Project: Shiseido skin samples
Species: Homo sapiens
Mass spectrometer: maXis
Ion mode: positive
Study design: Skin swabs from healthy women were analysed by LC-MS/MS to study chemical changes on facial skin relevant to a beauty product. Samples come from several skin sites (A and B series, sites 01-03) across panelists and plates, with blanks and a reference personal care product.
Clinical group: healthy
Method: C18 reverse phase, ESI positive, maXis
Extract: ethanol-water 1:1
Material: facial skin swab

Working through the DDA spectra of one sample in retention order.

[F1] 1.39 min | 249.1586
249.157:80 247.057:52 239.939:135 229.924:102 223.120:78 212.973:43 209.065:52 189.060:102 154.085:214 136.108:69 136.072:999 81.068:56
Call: Composition C12H22N2NaO2+; not identified further. This ion alone may not settle the call. Confidence 0.96.
Assigned peaks: 249.157 precursor | 136.108 C7H15NNa+ | 136.072 C6H11NNaO+

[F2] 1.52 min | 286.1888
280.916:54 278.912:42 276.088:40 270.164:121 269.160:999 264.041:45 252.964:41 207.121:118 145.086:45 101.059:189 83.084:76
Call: Likely formula C11H24O7 ([M+NH4]+, ion C11H28NO7+). Confidence 0.92.
Possible structures for C11H24O7 [M+NH4]+ (probability): 2-[2-[2,3-bis(2-hydroxyethoxy)propoxy]ethoxy]ethanol, OCCOCCOCC(COCCO)OCCO 0.14 | 1,3-bis[2-(2-hydroxyethoxy)ethoxy]propan-2-ol, OCCOCCOCC(O)COCCOCCO 0.13 | OCCOCC(CO)(COCCO)COCCO 0.07 | COCC(CO)(CO)COCC(CO)(CO)CO 0.06 | OCCOCCOCCOCC(O)COCCO (in silico) 0.03 | something else 0.57
Assigned peaks: 269.160 C11H25O7+ | 207.121 C9H19O5+ | 145.086 C7H13O3+ | 101.059 C5H9O2+ | 83.084 C6H11+

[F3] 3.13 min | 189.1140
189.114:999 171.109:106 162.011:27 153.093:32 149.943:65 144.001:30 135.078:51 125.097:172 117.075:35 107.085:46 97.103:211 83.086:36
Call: Likely formula C9H16O4 ([M+H]+, ion C9H17O4+). Confidence 0.96.
Possible structures for C9H16O4 [M+H]+ (probability): Azelaic acid, O=C(O)CCCCCCCC(=O)O 0.35 | something else 0.65
Assigned peaks: 189.114 precursor | 125.097 C8H13O+ | 107.085 C8H11+ | 97.103 C7H13+ | 83.086 C6H11+

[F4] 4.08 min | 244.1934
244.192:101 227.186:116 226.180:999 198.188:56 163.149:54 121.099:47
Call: Likely formula C13H25NO3 ([M+H]+, ion C13H26NO3+). Confidence 0.98.
Assigned peaks: 244.192 precursor | 226.180 C13H24NO2+ | 198.188 C12H24NO+ | 163.149 C12H19+

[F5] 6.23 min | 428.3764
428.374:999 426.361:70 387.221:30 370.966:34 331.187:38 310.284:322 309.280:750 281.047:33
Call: Composition C25H50NO4+; not identified further. Confidence 0.98.
Assigned peaks: 428.374 precursor | 309.280 C20H37O2+

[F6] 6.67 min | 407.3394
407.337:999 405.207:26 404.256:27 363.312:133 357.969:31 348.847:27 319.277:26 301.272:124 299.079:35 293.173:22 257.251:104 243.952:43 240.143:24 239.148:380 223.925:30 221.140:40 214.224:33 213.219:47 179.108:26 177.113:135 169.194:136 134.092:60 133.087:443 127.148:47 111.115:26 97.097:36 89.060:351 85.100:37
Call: Level 3: C22H46O6 | [M+H]+ | Laureth-5 or isomer | CCCCCCCCCCCCOCCOCCOCCOCCOCCO Branching and double-bond position are not determined by this spectrum. Compound class: Organooxygen compounds.
Assigned peaks: 407.337 precursor | 239.148 C10H23O6+ | 169.194 C12H25+ | 127.148 C9H19+ | 111.115 C8H15+ | 85.100 C6H13+
